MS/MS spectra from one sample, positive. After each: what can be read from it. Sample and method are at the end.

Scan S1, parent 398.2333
strong (>30%): 257.2121 [C15H29O3+ (C2H8NO4P lost)] 398.2341 [precursor]
medium (5-30%): 127.1128 [C8H15O+] 155.0130 258.2199 279.2360 378.2918 380.2115 381.3130 396.2868
ID: Level 3: LPE 12:0 | C17H36NO7P | [M+H]+. Branching and the place of the chain on the backbone are not determined. Elutes at 348 s.

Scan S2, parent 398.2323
strong (>30%): 257.2110 [C15H29O3+ (C2H8NO4P lost)] 398.2342 [precursor]
medium (5-30%): 109.0986 226.2166 [C14H28NO+ (C3H9O6P lost)] 258.2163 337.1808 378.2946 379.3080 380.2177 396.2880
ID: lysophosphatidylethanolamine; LPE 12:0; C17H36NO7P; [M+H]+. Branching and the place of the chain on the backbone are not determined. Elutes at 349 s.

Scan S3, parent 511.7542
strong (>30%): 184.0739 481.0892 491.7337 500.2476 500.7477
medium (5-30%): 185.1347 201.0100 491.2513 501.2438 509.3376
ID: Unknown. Elutes at 351 s.

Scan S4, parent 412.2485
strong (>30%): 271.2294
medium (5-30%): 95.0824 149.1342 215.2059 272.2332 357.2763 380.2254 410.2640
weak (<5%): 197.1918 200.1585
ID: lysophosphatidylethanolamine; LPE 13:0; C18H38NO7P; [M+H]+. The spectrum gives chain length, not branching or attachment site. Elutes at 363 s.

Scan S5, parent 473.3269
strong (>30%): 177.1648 [C13H21+] 455.3167 [C29H43O4+ (H2O lost)] 473.3263 [precursor]
medium (5-30%): 175.1481 [C13H19+] 203.1807 [C15H23+] 409.3133 427.3218 [C28H43O3+ (CH2O2 lost)] 453.3329 456.3168 471.3487
ID: The ion is C29H45O5+. Elutes at 366 s.

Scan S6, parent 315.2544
strong (>30%): 279.2327 [C18H31O2+ (2 H2O lost)]
medium (5-30%): 81.0691 [C6H9+] 95.0839 109.0997 121.1007 [C9H13+ (C9H22O4 lost)] 123.1159 135.1177 [C10H15+ (C8H20O4 lost)] 261.2244 280.2372 297.2427 [C18H33O3+ (H2O lost)]
ID: The ion is C18H35O4+. May be an in-source fragment. Elutes at 368 s.

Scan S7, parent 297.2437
strong (>30%): 95.0857 [C7H11+] 261.2212 [C18H29O+ (2 H2O lost)] 279.2311 [C18H31O2+ (H2O lost)] 280.2383 297.2437 [precursor]
medium (5-30%): 81.0682 123.1163 [C9H15+ (C9H18O3 lost)] 135.1156 137.1328 [C10H17+ (C8H16O3 lost)] 147.1172 [C11H15+ (C7H18O3 lost)]
ID: The ion is C18H33O3+. May be an in-source fragment. Elutes at 368 s.

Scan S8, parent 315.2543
strong (>30%): 279.2333 [C18H31O2+ (2 H2O lost)] 297.2434 [C18H33O3+ (H2O lost)]
medium (5-30%): 81.0679 95.0842 109.1004 [C8H13+] 123.1166 [C9H15+ (C9H20O4 lost)] 137.1328 [C10H17+ (C8H18O4 lost)] 173.1189 261.2220 [C18H29O+ (3 H2O lost)] 280.2365
ID: The ion is C18H35O4+. May be an in-source fragment. Elutes at 369 s.

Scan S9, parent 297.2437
strong (>30%): 95.0846 109.1012 [C8H13+ (C10H20O3 lost)] 261.2225 [C18H29O+ (2 H2O lost)] 279.2318 [C18H31O2+ (H2O lost)] 280.2358 297.2444 [precursor]
medium (5-30%): 81.0680 121.1024 [C9H13+ (C9H20O3 lost)] 123.1161 [C9H15+ (C9H18O3 lost)] 243.2114 [C18H27+ (3 H2O lost)]
ID: The ion is C18H33O3+. May be an in-source fragment. Elutes at 370 s.

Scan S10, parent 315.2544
strong (>30%): 279.2332 [C18H31O2+ (2 H2O lost)] 297.2428 [C18H33O3+ (H2O lost)]
medium (5-30%): 81.0685 95.0845 109.1001 123.1162 [C9H15+ (C9H20O4 lost)] 155.1068 [C9H15O2+ (C9H20O2 lost)] 243.2124 [C18H27+ (H8O4 lost)] 261.2223 [C18H29O+ (3 H2O lost)] 280.2368
ID: The ion is C18H35O4+. May be an in-source fragment. Elutes at 371 s.

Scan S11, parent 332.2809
strong (>30%): 279.2323 [C18H31O2+ (2 H2O + NH3 lost)] 297.2428 [C18H33O3+ (H2O + NH3 lost)]
medium (5-30%): 81.0683 95.0843 109.1010 [C8H13+] 123.1162 [C9H15+] 155.1066 [C9H15O2+ (C9H23NO2 lost)] 261.2234 280.2367 320.1733
ID: Ion C18H38NO4+, likely [M+NH4]+ of C18H34O4; structure open. Elutes at 372 s.

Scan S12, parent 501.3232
strong (>30%): 437.3053 [C29H41O3+ (CH2O2 + H2O lost)] 455.3165 [C29H43O4+ (CH2O2 lost)] 465.2996 [C30H41O4+ (2 H2O lost)] 483.3104 [C30H43O5+ (H2O lost)] 501.3235 [precursor]
medium (5-30%): 159.1171 [C12H15+] 161.1335 [C12H17+] 187.1482 [C14H19+] 484.3176 [C30H44O5+•] 485.3242
ID: The ion is C30H45O6+. Elutes at 376 s.

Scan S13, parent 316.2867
strong (>30%): 316.2861 [precursor]
medium (5-30%): 280.2639 [C18H34NO+ (2 H2O lost)] 298.2753 [C18H36NO2+ (H2O lost)]
weak (<5%): 83.0841 95.0846 250.2556 262.2558 263.2399 281.2682 299.2775
ID: The ion is C18H38NO3+. Elutes at 379 s.

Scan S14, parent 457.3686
strong (>30%): 159.1175 [C12H15+] 175.1504 177.1640 [C13H21+] 193.1600 [C13H21O+] 201.1649 [C15H21+] 205.1592 [C14H21O+] 233.1916 [C16H25O+] 421.3479 [C30H45O+ (2 H2O lost)] 439.3572 [C30H47O2+ (H2O lost)] 457.3682 [precursor]
ID: The ion is C30H49O3+. Elutes at 391 s.

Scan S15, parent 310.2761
strong (>30%): 292.2651 [C19H34NO+ (H2O lost)] 310.2744 [precursor]
medium (5-30%): 81.0685 86.0598 [C4H8NO+] 95.0840 179.1797 [C13H23+ (C6H13NO2 lost)] 257.2280 [C19H29+ (2 H2O + NH3 lost)] 274.2546 [C19H32N+ (2 H2O lost)] 275.2371 [C19H31O+ (H2O + NH3 lost)] 293.2665
ID: The ion is C19H36NO2+. Elutes at 394 s.

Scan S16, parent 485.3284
strong (>30%): 439.3230 [C29H43O3+ (CH2O2 lost)] 485.3260 [precursor]
medium (5-30%): 119.0843 149.0964 [C10H13O+] 175.1491 [C13H19+] 187.1508 421.3114 [C29H41O2+ (CH2O2 + H2O lost)] 440.3286 449.3064 [C30H41O3+ (2 H2O lost)] 467.3176 [C30H43O4+ (H2O lost)]
ID: The ion is C30H45O5+. Elutes at 397 s.

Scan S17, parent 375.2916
strong (>30%): 357.2802 [C24H37O2+ (H2O lost)]
medium (5-30%): 133.1039 135.1155 149.1332 [C11H17+] 161.1323 [C12H17+] 254.0460 295.2324 358.2865 373.3183 375.2971
ID: The ion is C24H39O3+. Elutes at 401 s.

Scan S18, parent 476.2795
strong (>30%): 335.2590 [C21H35O3+ (C2H8NO4P lost)]
medium (5-30%): 95.0842 109.0999 119.0843 121.0995 177.1626 336.2683 [C17H39NO3P+ (C6H4O4 lost)] 456.3165 474.3735 476.2800 [precursor]
ID: Level 3: LPE 18:3 | C23H42NO7P | [M+H]+. The chain is known only by its carbons and double bonds. Elutes at 402 s.

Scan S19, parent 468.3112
strong (>30%): 184.0746 [C5H15NO4P+] 468.3098 [precursor]
medium (5-30%): 104.1064 [C5H14NO+] 450.2988 [C22H45NO6P+ (H2O lost)]
weak (<5%): 231.1404 258.1142 408.3086 449.2599 451.3128 452.2780 [C21H43NO7P+ (CH4 lost)]
ID: Level 3: LPC 14:0 | C22H46NO7P | [M+H]+. Branching and the place of the chain on the backbone are not determined. Elutes at 403 s.

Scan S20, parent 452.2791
strong (>30%): 311.2599 [C19H35O3+ (C2H8NO4P lost)] 434.2709 452.2793 [precursor]
medium (5-30%): 86.0961 [C5H12N+] 104.1058 123.1180 [C9H15+] 184.0725 280.2646 [C18H34NO+ (C3H9O6P lost)] 312.2637 391.2225
ID: The ion is C21H43NO7P+. Class: Glycerophospholipids. Elutes at 416 s.

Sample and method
Species: Mus musculus
Mass spectrometer: maXis
Run details: treatment: normal chow diet; time: 6 months; method: reverse phase C18, ESI positive, maXis Impact HD; health: no IgA; material: feces; antibiotics: none; strain: C57Bl/6; extract: ethanol-water (9:1); genotype: Iga knockout
Data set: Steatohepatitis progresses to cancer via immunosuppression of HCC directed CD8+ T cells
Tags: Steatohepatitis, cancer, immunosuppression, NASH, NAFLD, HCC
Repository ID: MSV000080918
